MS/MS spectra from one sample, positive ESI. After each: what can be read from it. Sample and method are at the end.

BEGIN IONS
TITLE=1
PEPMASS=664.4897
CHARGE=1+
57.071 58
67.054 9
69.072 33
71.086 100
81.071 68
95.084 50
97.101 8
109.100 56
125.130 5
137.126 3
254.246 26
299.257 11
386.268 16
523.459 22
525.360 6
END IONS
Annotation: [M+H]+ of PE 30:0, C35H70NO8P. Estimated probability 0.92. Observed at 27.3 min.
Peak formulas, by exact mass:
  m/z 525.360 C26H54O8P+ loss of C9H17N
  m/z 386.268 C17H41NO6P+
  m/z 299.257 C18H35O3+
  m/z 254.246 C16H32NO+
  m/z 109.100 C8H13+
  m/z 97.101 C7H13+
  m/z 95.084 C7H11+
  m/z 81.071 C6H9+
  m/z 71.086 C5H11+
  m/z 67.054 C5H7+
  m/z 57.071 C4H9+

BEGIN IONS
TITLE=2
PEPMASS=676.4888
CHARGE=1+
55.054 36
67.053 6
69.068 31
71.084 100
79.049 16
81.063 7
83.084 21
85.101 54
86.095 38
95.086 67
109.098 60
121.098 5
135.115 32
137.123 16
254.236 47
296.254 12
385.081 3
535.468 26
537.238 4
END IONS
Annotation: Likely formula C36H70NO8P ([M+H]+, ion C36H71NO8P+). Class: Glycerophospholipids. Estimated probability 1.00. Observed at 27.2 min.
Peak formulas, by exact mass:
  m/z 535.468 C34H63O4+ loss of C2H8NO4P
  m/z 135.115 C10H15+
  m/z 95.086 C7H11+
  m/z 86.095 C5H12N+
  m/z 85.101 C6H13+
  m/z 83.084 C6H11+
  m/z 71.084 C5H11+
  m/z 69.068 C5H9+
  m/z 67.053 C5H7+
  m/z 55.054 C4H7+

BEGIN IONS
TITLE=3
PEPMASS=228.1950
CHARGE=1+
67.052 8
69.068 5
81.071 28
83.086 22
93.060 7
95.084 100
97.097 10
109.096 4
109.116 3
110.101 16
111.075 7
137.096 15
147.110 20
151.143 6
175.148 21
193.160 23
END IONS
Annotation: The ion is C13H26NO2+. Estimated probability 1.00. Observed at 22.3 min.
Peak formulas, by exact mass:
  m/z 193.160 C13H21O+ loss of H2O + NH3
  m/z 175.148 C13H19+ loss of 2 H2O + NH3
  m/z 95.084 C7H11+ loss of C6H15NO2
  m/z 83.086 C6H11+ loss of C7H15NO2
  m/z 81.071 C6H9+ loss of C7H17NO2
  m/z 69.068 C5H9+ loss of C8H17NO2
  m/z 67.052 C5H7+ loss of C8H19NO2

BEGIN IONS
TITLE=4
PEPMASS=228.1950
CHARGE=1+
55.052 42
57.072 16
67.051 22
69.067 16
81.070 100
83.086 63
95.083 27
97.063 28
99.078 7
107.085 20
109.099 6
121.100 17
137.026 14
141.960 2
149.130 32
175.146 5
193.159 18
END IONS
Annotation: The ion is C13H26NO2+. Estimated probability 1.00. Observed at 22.5 min.
Peak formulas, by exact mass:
  m/z 193.159 C13H21O+ loss of H2O + NH3
  m/z 175.146 C13H19+ loss of 2 H2O + NH3
  m/z 121.100 C9H13+ loss of C4H13NO2
  m/z 109.099 C8H13+ loss of C5H13NO2
  m/z 107.085 C8H11+ loss of C5H15NO2
  m/z 99.078 C6H11O+ loss of C7H15NO
  m/z 97.063 C6H9O+ loss of C7H17NO
  m/z 83.086 C6H11+ loss of C7H15NO2
  m/z 81.070 C6H9+ loss of C7H17NO2
  m/z 57.072 C4H9+ loss of C9H17NO2
  m/z 55.052 C4H7+ loss of C9H19NO2

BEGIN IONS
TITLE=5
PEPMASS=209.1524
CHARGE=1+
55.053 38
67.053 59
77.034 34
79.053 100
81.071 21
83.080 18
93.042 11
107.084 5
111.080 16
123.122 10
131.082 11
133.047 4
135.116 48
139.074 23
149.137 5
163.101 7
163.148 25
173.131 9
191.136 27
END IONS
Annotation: The ion is C13H21O2+. Estimated probability 0.94. Observed at 18.3 min.
Peak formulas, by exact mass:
  m/z 173.131 C13H17+ loss of 2 H2O
  m/z 163.148 C12H19+ loss of CH2O2
  m/z 139.074 C8H11O2+ loss of C5H10
  m/z 135.116 C10H15+ loss of C3H6O2
  m/z 111.080 C7H11O+ loss of C6H10O
  m/z 107.084 C8H11+ loss of C5H10O2
  m/z 81.071 C6H9+ loss of C7H12O2
  m/z 79.053 C6H7+ loss of C7H14O2
  m/z 67.053 C5H7+ loss of C8H14O2
  m/z 55.053 C4H7+ loss of C9H14O2

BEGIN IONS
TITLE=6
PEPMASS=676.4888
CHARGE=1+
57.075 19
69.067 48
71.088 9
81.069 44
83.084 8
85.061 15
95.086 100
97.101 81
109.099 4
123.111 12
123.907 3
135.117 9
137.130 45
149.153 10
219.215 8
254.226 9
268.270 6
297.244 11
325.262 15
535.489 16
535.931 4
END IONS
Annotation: The ion is C36H71NO8P+. Class: Glycerophospholipids. Estimated probability 0.98. Observed at 27.4 min.
Peak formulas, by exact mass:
  m/z 535.489 C31H68O4P+ loss of C5H3NO4
  m/z 297.244 C18H33O3+
  m/z 135.117 C10H15+
  m/z 109.099 C8H13+
  m/z 97.101 C7H13+
  m/z 95.086 C7H11+
  m/z 83.084 C6H11+
  m/z 81.069 C6H9+

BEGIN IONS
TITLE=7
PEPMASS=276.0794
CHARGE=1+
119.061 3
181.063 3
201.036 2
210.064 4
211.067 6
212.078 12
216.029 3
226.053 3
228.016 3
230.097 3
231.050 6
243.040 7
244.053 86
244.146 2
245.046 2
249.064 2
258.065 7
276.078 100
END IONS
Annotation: Tentative: Collismycin A (C13H13N3O2S, [M+H]+), COc1cc(-c2ccccn2)nc(C=NO)c1SC, or a close isomer. Observed at 13.5 min.
Peak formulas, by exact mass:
  m/z 276.078 C13H14N3O2S+ precursor
  m/z 244.053 C12H10N3OS+ loss of CH4O
  m/z 210.064 C12H8N3O+ loss of CH6OS

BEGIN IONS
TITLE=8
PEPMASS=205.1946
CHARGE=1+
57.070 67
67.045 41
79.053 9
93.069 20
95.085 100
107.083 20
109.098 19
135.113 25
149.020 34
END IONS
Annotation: The ion is C15H25+. Estimated probability 1.00. Observed at 27.1 min.
Peak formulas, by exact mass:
  m/z 95.085 C7H11+ loss of C8H14
  m/z 93.069 C7H9+ loss of C8H16
  m/z 79.053 C6H7+ loss of C9H18
  m/z 57.070 C4H9+ loss of C11H16

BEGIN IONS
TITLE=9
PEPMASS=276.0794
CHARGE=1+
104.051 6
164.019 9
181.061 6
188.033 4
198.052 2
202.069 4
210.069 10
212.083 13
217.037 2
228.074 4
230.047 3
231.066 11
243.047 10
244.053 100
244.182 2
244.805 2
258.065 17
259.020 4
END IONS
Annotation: C13H13N3O2S, [M+H]+: Collismycin A or an isomer (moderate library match). COc1cc(-c2ccccn2)nc(C=NO)c1SC. Observed at 15.0 min.
Peak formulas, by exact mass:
  m/z 244.053 C12H10N3OS+ loss of CH4O
  m/z 210.069 C9H12N3OS+ loss of C4H2O

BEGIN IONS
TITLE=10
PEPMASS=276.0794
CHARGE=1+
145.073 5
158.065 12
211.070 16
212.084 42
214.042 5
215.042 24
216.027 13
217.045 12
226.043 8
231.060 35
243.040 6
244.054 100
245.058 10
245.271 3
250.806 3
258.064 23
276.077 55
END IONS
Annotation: Level 3: C13H13N3O2S | [M+H]+ | Collismycin A or isomer | COc1cc(-c2ccccn2)nc(C=NO)c1SC. Observed at 16.0 min.
Peak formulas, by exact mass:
  m/z 276.077 C13H14N3O2S+ precursor
  m/z 244.054 C12H10N3OS+ loss of CH4O
  m/z 231.060 C12H11N2OS+ loss of CH3NO
  m/z 217.045 C11H9N2OS+ loss of C2H5NO

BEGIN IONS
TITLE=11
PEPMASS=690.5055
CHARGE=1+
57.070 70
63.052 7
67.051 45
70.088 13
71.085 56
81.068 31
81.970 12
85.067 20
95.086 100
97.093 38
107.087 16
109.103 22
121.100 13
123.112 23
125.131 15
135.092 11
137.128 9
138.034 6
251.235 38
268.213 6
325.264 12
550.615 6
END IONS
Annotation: The ion is C37H73NO8P+. Class: Glycerophospholipids. Estimated probability 0.93. Observed at 27.4 min.
Peak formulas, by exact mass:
  m/z 251.235 C17H31O+
  m/z 125.131 C9H17+
  m/z 121.100 C9H13+
  m/z 109.103 C8H13+
  m/z 107.087 C8H11+
  m/z 95.086 C7H11+
  m/z 71.085 C5H11+
  m/z 57.070 C4H9+

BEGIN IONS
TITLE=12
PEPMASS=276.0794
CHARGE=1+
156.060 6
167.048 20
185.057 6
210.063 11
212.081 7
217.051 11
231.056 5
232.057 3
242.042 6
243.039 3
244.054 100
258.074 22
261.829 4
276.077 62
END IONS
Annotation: Formula C13H13N3O2S, ion [M+H]+. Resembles Collismycin A (COc1cc(-c2ccccn2)nc(C=NO)c1SC) but not peak for peak; possibly an isomer. Observed at 14.4 min.
Peak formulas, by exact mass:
  m/z 276.077 C13H14N3O2S+ precursor
  m/z 244.054 C12H10N3OS+ loss of CH4O
  m/z 231.056 C12H11N2OS+ loss of CH3NO
  m/z 212.081 C12H10N3O+ loss of CH4OS

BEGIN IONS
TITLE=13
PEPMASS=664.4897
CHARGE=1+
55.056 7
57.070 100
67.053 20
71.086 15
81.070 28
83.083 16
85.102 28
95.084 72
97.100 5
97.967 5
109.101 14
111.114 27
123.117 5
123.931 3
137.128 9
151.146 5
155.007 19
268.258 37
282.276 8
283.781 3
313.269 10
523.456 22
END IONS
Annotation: [M+H]+ of PE 30:0, C35H70NO8P. Estimated probability 0.92. Observed at 27.3 min.
Peak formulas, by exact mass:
  m/z 282.276 C18H36NO+
  m/z 151.146 C11H19+
  m/z 123.117 C9H15+
  m/z 109.101 C8H13+
  m/z 97.100 C7H13+
  m/z 95.084 C7H11+
  m/z 85.102 C6H13+
  m/z 81.070 C6H9+
  m/z 71.086 C5H11+
  m/z 67.053 C5H7+
  m/z 57.070 C4H9+

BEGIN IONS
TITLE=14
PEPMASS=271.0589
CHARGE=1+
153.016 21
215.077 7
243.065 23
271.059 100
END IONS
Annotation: The ion is C15H11O5+. Estimated probability 0.98. Observed at 19.7 min.
Peak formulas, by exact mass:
  m/z 271.059 C15H11O5+ precursor
  m/z 243.065 C14H11O4+ loss of CO
  m/z 153.016 C7H5O4+ loss of C8H6O

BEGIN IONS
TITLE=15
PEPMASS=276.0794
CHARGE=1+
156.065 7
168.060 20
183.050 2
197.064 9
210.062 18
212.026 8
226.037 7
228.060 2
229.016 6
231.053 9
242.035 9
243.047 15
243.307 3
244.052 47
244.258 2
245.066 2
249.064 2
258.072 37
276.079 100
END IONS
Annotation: Formula C13H13N3O2S, ion [M+H]+. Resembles Collismycin A (CSc1c(OC)cc(-c2ccccn2)nc1C=NO) but not peak for peak; possibly an isomer. Observed at 14.1 min.
Peak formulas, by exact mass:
  m/z 276.079 C13H14N3O2S+ precursor
  m/z 258.072 C13H12N3OS+ loss of H2O
  m/z 244.052 C12H10N3OS+ loss of CH4O
  m/z 242.035 C12H8N3OS+ loss of CH6O

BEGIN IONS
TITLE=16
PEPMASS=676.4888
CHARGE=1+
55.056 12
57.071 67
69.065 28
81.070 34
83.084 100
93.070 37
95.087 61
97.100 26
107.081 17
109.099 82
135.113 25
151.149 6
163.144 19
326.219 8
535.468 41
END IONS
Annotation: phosphatidylethanolamine; PE 31:1; C36H70NO8P; [M+H]+. Observed at 27.2 min.
Peak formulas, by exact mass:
  m/z 535.468 C34H63O4+ loss of C2H8NO4P
  m/z 151.149 C11H19+
  m/z 97.100 C7H13+
  m/z 95.087 C7H11+
  m/z 93.070 C7H9+
  m/z 83.084 C6H11+
  m/z 81.070 C6H9+
  m/z 57.071 C4H9+

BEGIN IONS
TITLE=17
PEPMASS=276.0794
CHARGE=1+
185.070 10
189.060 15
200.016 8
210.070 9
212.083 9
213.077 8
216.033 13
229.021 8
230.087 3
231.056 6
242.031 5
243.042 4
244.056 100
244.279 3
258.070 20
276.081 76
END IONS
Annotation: Level 3: C13H13N3O2S | [M+H]+ | Collismycin A or isomer | COc1cc(-c2ccccn2)nc(C=NO)c1SC. Observed at 15.0 min.
Peak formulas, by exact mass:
  m/z 276.081 C13H14N3O2S+ precursor
  m/z 258.070 C13H12N3OS+ loss of H2O
  m/z 244.056 C12H10N3OS+ loss of CH4O
  m/z 231.056 C12H11N2OS+ loss of CH3NO
  m/z 210.070 C9H12N3OS+ loss of C4H2O

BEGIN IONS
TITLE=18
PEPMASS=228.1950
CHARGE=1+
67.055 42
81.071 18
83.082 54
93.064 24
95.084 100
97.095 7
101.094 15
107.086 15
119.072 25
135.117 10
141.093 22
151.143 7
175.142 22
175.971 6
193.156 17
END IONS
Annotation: The ion is C13H26NO2+. Estimated probability 0.90. Observed at 21.9 min.
Peak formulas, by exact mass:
  m/z 193.156 C13H21O+ loss of H2O + NH3
  m/z 135.117 C10H15+ loss of C3H11NO2
  m/z 107.086 C8H11+ loss of C5H15NO2
  m/z 101.094 C6H13O+ loss of C7H13NO
  m/z 95.084 C7H11+ loss of C6H15NO2
  m/z 81.071 C6H9+ loss of C7H17NO2
  m/z 67.055 C5H7+ loss of C8H19NO2

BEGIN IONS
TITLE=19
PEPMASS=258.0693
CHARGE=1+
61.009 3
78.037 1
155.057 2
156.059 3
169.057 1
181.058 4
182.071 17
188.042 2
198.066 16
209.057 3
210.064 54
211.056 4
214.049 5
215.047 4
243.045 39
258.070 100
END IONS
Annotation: Likely formula C13H11N3OS ([M+H]+, ion C13H12N3OS+). Estimated probability 0.95. Observed at 22.9 min.
Peak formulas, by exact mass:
  m/z 258.070 C13H12N3OS+ precursor
  m/z 210.064 C12H8N3O+ loss of CH4S
  m/z 198.066 C11H8N3O+ loss of C2H4S
  m/z 182.071 C11H8N3+ loss of C2H4OS

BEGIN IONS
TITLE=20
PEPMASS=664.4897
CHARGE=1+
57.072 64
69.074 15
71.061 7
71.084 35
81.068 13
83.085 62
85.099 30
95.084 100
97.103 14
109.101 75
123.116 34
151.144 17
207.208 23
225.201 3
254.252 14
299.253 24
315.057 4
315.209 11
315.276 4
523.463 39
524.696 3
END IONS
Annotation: [M+H]+ of PE 30:0, C35H70NO8P (rule-based lipid annotation). Sum composition; the individual chains are not resolved. Observed at 27.1 min.
Peak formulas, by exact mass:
  m/z 207.208 C15H27+
  m/z 123.116 C9H15+
  m/z 109.101 C8H13+
  m/z 95.084 C7H11+
  m/z 83.085 C6H11+
  m/z 81.068 C6H9+
  m/z 71.084 C5H11+

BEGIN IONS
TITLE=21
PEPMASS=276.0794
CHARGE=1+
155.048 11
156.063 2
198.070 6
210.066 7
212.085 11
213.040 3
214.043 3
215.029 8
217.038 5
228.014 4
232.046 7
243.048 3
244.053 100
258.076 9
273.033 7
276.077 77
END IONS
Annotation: [M+H]+ of C13H13N3O2S. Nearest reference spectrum Collismycin A, COc1cc(-c2ccccn2)nc(C=NO)c1SC; the fit is partial, so an isomer is as likely. Observed at 15.8 min.
Peak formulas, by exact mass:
  m/z 276.077 C13H14N3O2S+ precursor
  m/z 244.053 C12H10N3OS+ loss of CH4O
  m/z 215.029 C11H7N2OS+ loss of C2H7NO
  m/z 214.043 C11H8N3S+ loss of C2H6O2
  m/z 210.066 C12H8N3O+ loss of CH6OS

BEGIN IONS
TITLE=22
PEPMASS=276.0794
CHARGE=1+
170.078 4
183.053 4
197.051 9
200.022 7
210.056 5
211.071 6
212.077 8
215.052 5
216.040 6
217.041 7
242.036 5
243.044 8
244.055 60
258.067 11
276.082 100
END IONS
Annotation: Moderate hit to Collismycin A, COc1cc(-c2ccccn2)nc(C=NO)c1SC; C13H13N3O2S as [M+H]+. The formula is firmer than the structure. Observed at 15.8 min.
Peak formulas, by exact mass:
  m/z 276.082 C13H14N3O2S+ precursor
  m/z 258.067 C13H12N3OS+ loss of H2O
  m/z 244.055 C12H10N3OS+ loss of CH4O
  m/z 242.036 C12H8N3OS+ loss of CH6O
  m/z 217.041 C11H9N2OS+ loss of C2H5NO

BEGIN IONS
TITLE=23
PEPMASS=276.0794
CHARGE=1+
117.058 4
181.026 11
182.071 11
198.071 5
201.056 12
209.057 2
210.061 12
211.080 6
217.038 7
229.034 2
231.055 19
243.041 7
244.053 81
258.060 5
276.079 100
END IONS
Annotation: Level 3: C13H13N3O2S | [M+H]+ | Collismycin A or isomer | COc1cc(-c2ccccn2)nc(C=NO)c1SC. Observed at 15.4 min.
Peak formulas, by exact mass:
  m/z 276.079 C13H14N3O2S+ precursor
  m/z 244.053 C12H10N3OS+ loss of CH4O
  m/z 182.071 C11H8N3+ loss of C2H6O2S

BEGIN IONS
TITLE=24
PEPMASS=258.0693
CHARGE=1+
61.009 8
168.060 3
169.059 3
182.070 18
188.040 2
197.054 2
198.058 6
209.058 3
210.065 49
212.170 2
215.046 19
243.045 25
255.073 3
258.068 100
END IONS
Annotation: Likely formula C13H11N3OS ([M+H]+, ion C13H12N3OS+). Estimated probability 0.93. Observed at 22.4 min.
Peak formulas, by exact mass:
  m/z 258.068 C13H12N3OS+ precursor
  m/z 210.065 C12H8N3O+ loss of CH4S
  m/z 182.070 C11H8N3+ loss of C2H4OS

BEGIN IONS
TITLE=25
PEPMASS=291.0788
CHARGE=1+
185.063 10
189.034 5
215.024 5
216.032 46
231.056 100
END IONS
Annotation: Likely formula C14H14N2O3S ([M+H]+, ion C14H15N2O3S+). Estimated probability 0.94. Observed at 19.3 min.
Peak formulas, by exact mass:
  m/z 231.056 C12H11N2OS+ loss of C2H4O2

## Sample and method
Organism: Nocardia sp.
Mass spectrometer: 6530A Q-TOF LC/MS
Study design: Extracts of environmental Streptomyces and Nocardia actinobacterial isolates from Mexico were profiled by LC-MS/MS for natural products discovery. The design is a survey of isolates without treatment groups.
This injection: strain: CC216A; latitude and longitude as deposited: 26.59 N, 102.03 W
Title: Mexican Actinobacterial Isolates
Keywords: Streptomyces, Nocardia, Natural products
